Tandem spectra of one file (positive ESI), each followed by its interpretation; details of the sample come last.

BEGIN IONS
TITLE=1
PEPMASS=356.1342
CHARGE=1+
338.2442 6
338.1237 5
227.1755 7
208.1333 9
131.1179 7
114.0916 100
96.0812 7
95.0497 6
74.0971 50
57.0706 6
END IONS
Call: Best ion formula, uncertain: C16H22NO8+. Estimated probability 0.51. tR 3.0 min.
Annotated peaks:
  338.1237 = C16H20NO7+
  208.1333 = C12H18NO2+
  114.0916 = C6H12NO+
  96.0812 = C6H10N+
  95.0497 = C6H7O+
  74.0971 = C4H12N+
  57.0706 = C4H9+

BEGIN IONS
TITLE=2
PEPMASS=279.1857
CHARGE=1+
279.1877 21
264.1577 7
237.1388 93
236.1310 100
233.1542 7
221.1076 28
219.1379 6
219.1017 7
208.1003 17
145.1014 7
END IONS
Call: C19H23N2+; most likely C19H22N2 as [M+H]+. No structure assigned. Estimated probability 0.86. tR 6.5 min.
Possible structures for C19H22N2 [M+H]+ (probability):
  CCN(c1ccc(-c2cc3ccccc3[nH]2)cc1)C(C)C (in silico), p=0.10
  none of these, p=0.90
Annotated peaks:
  279.1877 = precursor
  237.1388 = C16H17N2+
  236.1310 = C16H16N2+•
  221.1076 = C15H13N2+
  208.1003 = C14H12N2+•
  145.1014 = C11H13+

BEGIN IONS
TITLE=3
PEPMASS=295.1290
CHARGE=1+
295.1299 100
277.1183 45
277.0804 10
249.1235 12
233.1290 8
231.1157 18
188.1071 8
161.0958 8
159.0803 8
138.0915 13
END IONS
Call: The ion is C14H19N2O5+. Estimated probability 0.99. tR 1.7 min.
Annotated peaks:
  295.1299 = precursor
  277.1183 = C14H17N2O4+
  249.1235 = C13H17N2O3+
  233.1290 = C13H17N2O2+
  188.1071 = C12H14NO+
  161.0958 = C11H13O+
  159.0803 = C11H11O+
  138.0915 = C8H12NO+

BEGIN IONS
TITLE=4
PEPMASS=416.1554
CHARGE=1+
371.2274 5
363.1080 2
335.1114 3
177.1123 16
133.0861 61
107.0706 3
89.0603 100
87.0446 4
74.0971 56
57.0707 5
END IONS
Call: Best ion formula, uncertain: C18H26NO10+. Estimated probability 0.89. tR 2.8 min.
Annotated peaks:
  177.1123 = C8H17O4+
  133.0861 = C6H13O3+
  89.0603 = C4H9O2+
  57.0707 = C4H9+

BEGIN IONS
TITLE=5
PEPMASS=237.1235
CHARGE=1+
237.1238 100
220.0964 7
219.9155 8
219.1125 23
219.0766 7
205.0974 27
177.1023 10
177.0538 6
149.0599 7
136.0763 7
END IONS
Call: The ion is C12H17N2O3+. Estimated probability 0.96. tR 1.6 min.
Annotated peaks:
  237.1238 = precursor
  205.0974 = C11H13N2O2+
  177.1023 = C10H13N2O+
  149.0599 = C9H9O2+
  136.0763 = C8H10NO+

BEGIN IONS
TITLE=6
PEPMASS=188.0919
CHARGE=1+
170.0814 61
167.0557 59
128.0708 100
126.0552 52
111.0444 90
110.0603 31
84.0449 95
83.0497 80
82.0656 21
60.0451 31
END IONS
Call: The ion is C8H14NO4+. Likely class: Organooxygen compounds. Estimated probability 1.00. tR 1.4 min.
Annotated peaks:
  170.0814 = C8H12NO3+
  128.0708 = C6H10NO2+
  126.0552 = C6H8NO2+
  111.0444 = C6H7O2+
  110.0603 = C6H8NO+
  84.0449 = C4H6NO+
  83.0497 = C5H7O+
  82.0656 = C5H8N+
  60.0451 = C2H6NO+

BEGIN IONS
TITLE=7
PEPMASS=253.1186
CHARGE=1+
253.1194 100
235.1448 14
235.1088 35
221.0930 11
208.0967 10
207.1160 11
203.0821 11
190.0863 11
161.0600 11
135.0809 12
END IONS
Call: The ion is C12H17N2O4+. Estimated probability 0.97. tR 1.7 min.
Possible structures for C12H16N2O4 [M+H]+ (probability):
  CN1C(=O)NC(=O)C(C)(C2=CC(O)CCC2)C1=O, p=0.19
  3-Hydroxyhexobarbital, CN1C(=O)N(O)C(=O)C(C)(C2=CCCCC2)C1=O, p=0.14
  3-ethyl-2,5-pyrazinedipropanoic acid, CCc1nc(CCC(=O)O)cnc1CCC(=O)O, p=0.06
  CCC1(C2=CC(O)CCC2)C(=O)NC(=O)NC1=O, p=0.05
  none of these, p=0.56
Annotated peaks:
  253.1194 = precursor
  235.1088 = C12H15N2O3+
  221.0930 = C11H13N2O3+
  208.0967 = C11H14NO3+
  203.0821 = C11H11N2O2+
  190.0863 = C11H12NO2+
  161.0600 = C10H9O2+
  135.0809 = C9H11O+

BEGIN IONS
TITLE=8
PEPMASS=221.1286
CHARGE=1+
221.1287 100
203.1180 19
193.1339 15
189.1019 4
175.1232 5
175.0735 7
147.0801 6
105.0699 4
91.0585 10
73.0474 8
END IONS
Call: The ion is C12H17N2O2+. Estimated probability 0.98. tR 1.7 min.
Annotated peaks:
  221.1287 = precursor
  203.1180 = C12H15N2O+
  193.1339 = C11H17N2O+
  175.1232 = C11H15N2+
  147.0801 = C10H11O+
  105.0699 = C8H9+

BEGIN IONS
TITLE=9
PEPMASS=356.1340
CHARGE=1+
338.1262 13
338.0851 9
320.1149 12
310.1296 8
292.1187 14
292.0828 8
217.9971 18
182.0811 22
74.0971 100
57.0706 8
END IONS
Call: The ion is C16H22NO8+. Estimated probability 0.95. tR 2.5 min.
Annotated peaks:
  320.1149 = C16H18NO6+
  310.1296 = C15H20NO6+
  292.1187 = C15H18NO5+
  292.0828 = C14H14NO6+
  182.0811 = C9H12NO3+
  74.0971 = C4H12N+
  57.0706 = C4H9+

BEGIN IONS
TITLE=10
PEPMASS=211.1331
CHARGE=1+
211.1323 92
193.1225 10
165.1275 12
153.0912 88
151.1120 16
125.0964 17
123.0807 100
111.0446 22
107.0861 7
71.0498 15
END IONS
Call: The ion is C12H19O3+. Estimated probability 1.00. tR 6.1 min.
Annotated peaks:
  211.1323 = precursor
  193.1225 = C12H17O2+
  165.1275 = C11H17O+
  153.0912 = C9H13O2+
  151.1120 = C10H15O+
  125.0964 = C8H13O+
  123.0807 = C8H11O+
  111.0446 = C6H7O2+
  107.0861 = C8H11+
  71.0498 = C4H7O+

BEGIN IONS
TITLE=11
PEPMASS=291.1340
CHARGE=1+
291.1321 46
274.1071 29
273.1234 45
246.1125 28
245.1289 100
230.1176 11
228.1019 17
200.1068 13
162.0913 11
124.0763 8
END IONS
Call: The ion is C15H19N2O4+. Estimated probability 0.99. tR 3.3 min.
Annotated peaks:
  291.1321 = precursor
  273.1234 = C15H17N2O3+
  246.1125 = C14H16NO3+
  245.1289 = C14H17N2O2+
  230.1176 = C14H16NO2+
  228.1019 = C14H14NO2+
  200.1068 = C13H14NO+
  162.0913 = C10H12NO+
  124.0763 = C7H10NO+

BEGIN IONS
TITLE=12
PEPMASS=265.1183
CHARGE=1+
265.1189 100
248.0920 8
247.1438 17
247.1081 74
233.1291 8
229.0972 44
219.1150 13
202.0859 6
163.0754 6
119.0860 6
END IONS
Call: The ion is C13H17N2O4+. Estimated probability 0.99. tR 1.9 min.
Annotated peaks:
  265.1189 = precursor
  248.0920 = C13H14NO4+
  247.1081 = C13H15N2O3+
  229.0972 = C13H13N2O2+
  163.0754 = C10H11O2+
  119.0860 = C9H11+

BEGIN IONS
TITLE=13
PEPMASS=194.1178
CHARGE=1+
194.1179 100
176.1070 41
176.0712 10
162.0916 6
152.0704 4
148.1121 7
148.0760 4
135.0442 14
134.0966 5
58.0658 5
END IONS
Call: The ion is C11H16NO2+. Estimated probability 1.00. tR 1.4 min.
Annotated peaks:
  194.1179 = precursor
  176.1070 = C11H14NO+
  162.0916 = C10H12NO+
  152.0704 = C8H10NO2+
  148.1121 = C10H14N+
  148.0760 = C9H10NO+
  135.0442 = C8H7O2+
  134.0966 = C9H12N+
  58.0658 = C3H8N+

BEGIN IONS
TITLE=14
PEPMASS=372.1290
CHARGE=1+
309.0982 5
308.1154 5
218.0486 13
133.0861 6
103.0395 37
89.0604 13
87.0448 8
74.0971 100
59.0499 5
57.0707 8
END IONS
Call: The ion is C16H22NO9+. Estimated probability 0.94. tR 2.7 min.
Annotated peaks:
  309.0982 = C15H17O7+
  133.0861 = C6H13O3+
  103.0395 = C4H7O3+
  89.0604 = C4H9O2+
  87.0448 = C4H7O2+
  59.0499 = C3H7O+
  57.0707 = C4H9+

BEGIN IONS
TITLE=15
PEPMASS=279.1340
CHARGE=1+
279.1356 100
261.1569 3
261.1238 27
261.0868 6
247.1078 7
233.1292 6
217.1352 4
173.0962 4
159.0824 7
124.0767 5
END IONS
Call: Best ion formula, uncertain: C14H19N2O4+. Estimated probability 0.76. tR 1.8 min.
Annotated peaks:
  279.1356 = precursor
  261.1238 = C14H17N2O3+
  247.1078 = C13H15N2O3+
  233.1292 = C13H17N2O2+
  217.1352 = C13H17N2O+
  173.0962 = C12H13O+
  124.0767 = C7H10NO+

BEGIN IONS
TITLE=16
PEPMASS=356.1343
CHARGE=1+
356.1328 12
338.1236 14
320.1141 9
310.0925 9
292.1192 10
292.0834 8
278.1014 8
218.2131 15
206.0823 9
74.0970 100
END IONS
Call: The ion is C16H22NO8+. Estimated probability 0.94. tR 2.3 min.
Annotated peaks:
  356.1328 = precursor
  338.1236 = C16H20NO7+
  320.1141 = C16H18NO6+
  310.0925 = C14H16NO7+
  292.1192 = C15H18NO5+
  292.0834 = C14H14NO6+
  206.0823 = C11H12NO3+
  74.0970 = C4H12N+

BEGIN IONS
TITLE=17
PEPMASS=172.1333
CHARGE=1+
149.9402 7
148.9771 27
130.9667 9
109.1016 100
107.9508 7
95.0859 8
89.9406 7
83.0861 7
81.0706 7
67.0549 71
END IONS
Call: C9H18NO2+; most likely C9H14O2 as [M+NH4]+. No structure assigned. Estimated probability 0.93. tR 3.5 min.
Annotated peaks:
  109.1016 = C8H13+
  95.0859 = C7H11+
  83.0861 = C6H11+
  81.0706 = C6H9+
  67.0549 = C5H7+

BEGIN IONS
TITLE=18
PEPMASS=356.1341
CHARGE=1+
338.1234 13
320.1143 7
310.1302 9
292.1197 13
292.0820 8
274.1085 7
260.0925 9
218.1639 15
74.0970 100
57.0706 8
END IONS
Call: The ion is C16H22NO8+. Estimated probability 0.94. tR 2.4 min.
Annotated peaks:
  320.1143 = C16H18NO6+
  310.1302 = C15H20NO6+
  292.1197 = C15H18NO5+
  292.0820 = C14H14NO6+
  274.1085 = C15H16NO4+
  260.0925 = C14H14NO4+
  74.0970 = C4H12N+
  57.0706 = C4H9+

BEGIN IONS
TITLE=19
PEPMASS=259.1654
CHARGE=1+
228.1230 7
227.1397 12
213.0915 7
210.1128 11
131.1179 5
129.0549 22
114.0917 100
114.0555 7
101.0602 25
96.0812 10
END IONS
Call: C12H23N2O4+; most likely C12H22N2O4 as [M+H]+. No structure assigned. Estimated probability 0.91. tR 2.6 min.
Annotated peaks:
  228.1230 = C11H18NO4+
  227.1397 = C11H19N2O3+
  210.1128 = C11H16NO3+
  131.1179 = C6H15N2O+
  129.0549 = C6H9O3+
  114.0917 = C6H12NO+
  114.0555 = C5H8NO2+
  101.0602 = C5H9O2+
  96.0812 = C6H10N+

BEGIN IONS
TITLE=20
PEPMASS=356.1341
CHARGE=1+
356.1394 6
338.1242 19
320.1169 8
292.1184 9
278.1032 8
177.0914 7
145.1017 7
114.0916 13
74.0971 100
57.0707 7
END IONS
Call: C16H22NO8+; most likely C16H21NO8 as [M+H]+. No structure assigned. Estimated probability 0.72. tR 3.1 min.
Annotated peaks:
  356.1394 = precursor
  338.1242 = C16H20NO7+
  292.1184 = C15H18NO5+
  278.1032 = C14H16NO5+
  177.0914 = C11H13O2+
  145.1017 = C11H13+
  114.0916 = C6H12NO+
  74.0971 = C4H12N+
  57.0707 = C4H9+

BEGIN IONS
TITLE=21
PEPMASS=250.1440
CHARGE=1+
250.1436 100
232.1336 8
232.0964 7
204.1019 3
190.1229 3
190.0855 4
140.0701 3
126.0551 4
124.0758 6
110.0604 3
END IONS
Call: The ion is C14H20NO3+. Estimated probability 0.98. tR 1.4 min.
Annotated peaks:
  250.1436 = precursor
  232.1336 = C14H18NO2+
  204.1019 = C12H14NO2+
  190.1229 = C12H16NO+
  126.0551 = C6H8NO2+
  124.0758 = C7H10NO+
  110.0604 = C6H8NO+

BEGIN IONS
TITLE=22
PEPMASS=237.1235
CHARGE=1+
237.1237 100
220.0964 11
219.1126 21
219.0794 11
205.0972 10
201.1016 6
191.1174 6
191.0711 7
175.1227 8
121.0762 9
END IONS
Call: The ion is C12H17N2O3+. Estimated probability 0.98. tR 1.5 min.
Annotated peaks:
  237.1237 = precursor
  219.1126 = C12H15N2O2+
  205.0972 = C11H13N2O2+
  191.0711 = C11H11O3+
  175.1227 = C11H15N2+
  121.0762 = C7H9N2+

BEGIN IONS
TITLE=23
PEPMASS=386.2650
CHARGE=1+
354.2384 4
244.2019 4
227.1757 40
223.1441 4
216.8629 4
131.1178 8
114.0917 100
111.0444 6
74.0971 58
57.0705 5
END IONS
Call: C19H36N3O5+; most likely C19H35N3O5 as [M+H]+. No structure assigned. Estimated probability 0.93. tR 3.9 min.
Annotated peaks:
  244.2019 = C12H26N3O2+
  227.1757 = C12H23N2O2+
  131.1178 = C6H15N2O+
  114.0917 = C6H12NO+
  111.0444 = C6H7O2+
  74.0971 = C4H12N+
  57.0705 = C4H9+

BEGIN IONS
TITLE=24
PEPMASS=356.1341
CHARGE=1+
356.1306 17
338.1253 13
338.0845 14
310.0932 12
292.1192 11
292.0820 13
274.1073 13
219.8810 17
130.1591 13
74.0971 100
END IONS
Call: Best ion formula, uncertain: C16H22NO8+. Estimated probability 0.87. tR 1.9 min.
Annotated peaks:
  338.1253 = C16H20NO7+
  310.0932 = C14H16NO7+
  292.1192 = C15H18NO5+
  292.0820 = C14H14NO6+
  74.0971 = C4H12N+

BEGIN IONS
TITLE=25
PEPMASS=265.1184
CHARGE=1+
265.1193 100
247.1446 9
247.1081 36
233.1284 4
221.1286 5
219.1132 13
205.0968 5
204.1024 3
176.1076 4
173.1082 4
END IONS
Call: The ion is C13H17N2O4+. Estimated probability 0.99. tR 1.4 min.
Annotated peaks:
  265.1193 = precursor
  247.1081 = C13H15N2O3+
  221.1286 = C12H17N2O2+
  219.1132 = C12H15N2O2+
  204.1024 = C12H14NO2+
  176.1076 = C11H14NO+
  173.1082 = C11H13N2+

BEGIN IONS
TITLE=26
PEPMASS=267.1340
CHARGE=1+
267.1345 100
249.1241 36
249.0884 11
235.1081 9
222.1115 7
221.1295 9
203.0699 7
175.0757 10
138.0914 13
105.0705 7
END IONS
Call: The ion is C13H19N2O4+. Estimated probability 0.95. tR 1.7 min.
Annotated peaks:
  267.1345 = precursor
  249.1241 = C13H17N2O3+
  235.1081 = C12H15N2O3+
  221.1295 = C12H17N2O2+
  175.0757 = C11H11O2+
  138.0914 = C8H12NO+
  105.0705 = C8H9+

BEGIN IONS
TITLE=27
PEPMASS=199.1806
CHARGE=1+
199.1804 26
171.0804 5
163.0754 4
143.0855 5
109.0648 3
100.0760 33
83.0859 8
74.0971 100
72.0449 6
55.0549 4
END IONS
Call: C11H23N2O+; most likely C11H22N2O as [M+H]+. No structure assigned. Likely class: Organic carbonic acids and derivatives. Estimated probability 0.93. tR 1.9 min.
Possible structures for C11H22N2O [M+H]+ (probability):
  3-cyclohexyl-1,1-diethylurea, CCN(CC)C(=O)NC1CCCCC1, p=0.20
  none of these, p=0.80
Annotated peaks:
  199.1804 = precursor
  100.0760 = C5H10NO+
  83.0859 = C6H11+
  74.0971 = C4H12N+
  72.0449 = C3H6NO+
  55.0549 = C4H7+

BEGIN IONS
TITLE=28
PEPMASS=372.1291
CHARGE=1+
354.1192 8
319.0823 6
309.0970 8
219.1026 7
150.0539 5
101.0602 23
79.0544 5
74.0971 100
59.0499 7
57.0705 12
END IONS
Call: Best ion formula, uncertain: C16H22NO9+. Estimated probability 0.68. tR 2.3 min.
Annotated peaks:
  354.1192 = C16H20NO8+
  319.0823 = C16H15O7+
  309.0970 = C15H17O7+
  219.1026 = C13H15O3+
  101.0602 = C5H9O2+
  79.0544 = C6H7+
  74.0971 = C4H12N+
  59.0499 = C3H7O+
  57.0705 = C4H9+

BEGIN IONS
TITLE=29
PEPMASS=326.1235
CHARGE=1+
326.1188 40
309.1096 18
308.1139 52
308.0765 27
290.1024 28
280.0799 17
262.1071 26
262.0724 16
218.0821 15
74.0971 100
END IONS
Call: The ion is C15H20NO7+. Estimated probability 0.95. tR 1.8 min.
Annotated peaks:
  308.1139 = C15H18NO6+
  290.1024 = C15H16NO5+
  262.0724 = C13H12NO5+
  218.0821 = C12H12NO3+
  74.0971 = C4H12N+

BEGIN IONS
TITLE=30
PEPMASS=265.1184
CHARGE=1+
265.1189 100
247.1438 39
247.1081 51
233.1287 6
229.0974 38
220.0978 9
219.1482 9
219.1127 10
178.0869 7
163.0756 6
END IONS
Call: The ion is C13H17N2O4+. Estimated probability 0.99. tR 2.0 min.
Annotated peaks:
  265.1189 = precursor
  247.1081 = C13H15N2O3+
  229.0974 = C13H13N2O2+
  220.0978 = C12H14NO3+
  219.1127 = C12H15N2O2+
  178.0869 = C10H12NO2+
  163.0756 = C10H11O2+

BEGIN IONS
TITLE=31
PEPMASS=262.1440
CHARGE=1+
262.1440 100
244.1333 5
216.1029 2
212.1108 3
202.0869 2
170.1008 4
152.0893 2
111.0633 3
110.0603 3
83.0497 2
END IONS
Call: The ion is C15H20NO3+. Estimated probability 0.99. tR 1.5 min.
Annotated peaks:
  262.1440 = precursor
  244.1333 = C15H18NO2+
  216.1029 = C13H14NO2+
  202.0869 = C12H12NO2+
  110.0603 = C6H8NO+
  83.0497 = C5H7O+

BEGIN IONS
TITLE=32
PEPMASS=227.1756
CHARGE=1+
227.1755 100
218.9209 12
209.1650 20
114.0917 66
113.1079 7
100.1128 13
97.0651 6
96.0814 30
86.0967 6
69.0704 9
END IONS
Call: The ion is C12H23N2O2+. Estimated probability 0.99. tR 1.9 min.
Annotated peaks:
  227.1755 = precursor
  209.1650 = C12H21N2O+
  114.0917 = C6H12NO+
  113.1079 = C6H13N2+
  100.1128 = C6H14N+
  97.0651 = C6H9O+
  96.0814 = C6H10N+
  86.0967 = C5H12N+
  69.0704 = C5H9+

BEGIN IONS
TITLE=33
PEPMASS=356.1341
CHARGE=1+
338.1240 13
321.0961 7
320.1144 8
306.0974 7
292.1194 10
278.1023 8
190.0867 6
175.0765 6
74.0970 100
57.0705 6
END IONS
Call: The ion is C16H22NO8+. Estimated probability 0.98. tR 2.9 min.
Annotated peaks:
  338.1240 = C16H20NO7+
  320.1144 = C16H18NO6+
  306.0974 = C15H16NO6+
  292.1194 = C15H18NO5+
  278.1023 = C14H16NO5+
  190.0867 = C11H12NO2+
  175.0765 = C11H11O2+
  74.0970 = C4H12N+
  57.0705 = C4H9+

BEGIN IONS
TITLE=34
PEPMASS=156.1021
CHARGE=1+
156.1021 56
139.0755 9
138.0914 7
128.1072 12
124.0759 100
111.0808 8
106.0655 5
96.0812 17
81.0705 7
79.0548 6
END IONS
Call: The ion is C8H14NO2+. Estimated probability 1.00. tR 3.6 min.
Annotated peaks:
  156.1021 = precursor
  139.0755 = C8H11O2+
  138.0914 = C8H12NO+
  128.1072 = C7H14NO+
  124.0759 = C7H10NO+
  111.0808 = C7H11O+
  106.0655 = C7H8N+
  96.0812 = C6H10N+
  81.0705 = C6H9+
  79.0548 = C6H7+

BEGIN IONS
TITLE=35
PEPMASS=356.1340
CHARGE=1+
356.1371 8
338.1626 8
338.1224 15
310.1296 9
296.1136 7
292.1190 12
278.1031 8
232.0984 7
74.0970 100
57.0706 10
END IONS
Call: The ion is C16H22NO8+. Estimated probability 0.98. tR 2.8 min.
Annotated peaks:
  356.1371 = precursor
  310.1296 = C15H20NO6+
  296.1136 = C14H18NO6+
  292.1190 = C15H18NO5+
  278.1031 = C14H16NO5+
  232.0984 = C13H14NO3+
  74.0970 = C4H12N+
  57.0706 = C4H9+

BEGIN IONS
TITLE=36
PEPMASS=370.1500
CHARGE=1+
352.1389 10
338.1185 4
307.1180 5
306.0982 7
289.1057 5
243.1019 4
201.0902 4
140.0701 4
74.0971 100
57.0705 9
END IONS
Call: Best ion formula, uncertain: C17H24NO8+. Estimated probability 0.81. tR 3.4 min.
Annotated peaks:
  307.1180 = C16H19O6+
  306.0982 = C15H16NO6+
  74.0971 = C4H12N+
  57.0705 = C4H9+

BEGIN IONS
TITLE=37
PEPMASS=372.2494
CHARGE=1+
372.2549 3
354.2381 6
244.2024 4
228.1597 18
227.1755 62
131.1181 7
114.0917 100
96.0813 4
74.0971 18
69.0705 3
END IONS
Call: C18H34N3O5+; most likely C18H33N3O5 as [M+H]+. No structure assigned. Estimated probability 0.85. tR 3.1 min.
Annotated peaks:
  372.2549 = precursor
  228.1597 = C12H22NO3+
  227.1755 = C12H23N2O2+
  131.1181 = C6H15N2O+
  114.0917 = C6H12NO+
  96.0813 = C6H10N+
  74.0971 = C4H12N+

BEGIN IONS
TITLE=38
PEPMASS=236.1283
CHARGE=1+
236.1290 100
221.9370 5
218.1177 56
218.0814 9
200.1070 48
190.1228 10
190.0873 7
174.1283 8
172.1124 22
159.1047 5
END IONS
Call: C13H18NO3+; most likely C13H17NO3 as [M+H]+. No structure assigned. Estimated probability 0.92. tR 1.4 min.
Possible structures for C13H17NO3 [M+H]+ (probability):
  Virosine B, O=C1C=C2CC3C(O)CC2(O1)C1CCCCN31, p=0.08
  O=C1C=C2CC(O)C3CC2(O1)C1CCCCN31, p=0.04
  none of these, p=0.88
Annotated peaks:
  236.1290 = precursor
  218.1177 = C13H16NO2+
  200.1070 = C13H14NO+
  190.1228 = C12H16NO+
  190.0873 = C11H12NO2+
  174.1283 = C12H16N+
  172.1124 = C12H14N+

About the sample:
Source given for the study: environmental samples
Instrument: Q Exactive HF
Preparation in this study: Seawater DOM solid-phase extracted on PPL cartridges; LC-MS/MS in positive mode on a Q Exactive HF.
Sample: method: LC-MS/MS positive mode, Q Exactive HF; setting: incubation experiment E2; material: seawater dissolved organic matter; extract: PPL solid-phase extraction
Study: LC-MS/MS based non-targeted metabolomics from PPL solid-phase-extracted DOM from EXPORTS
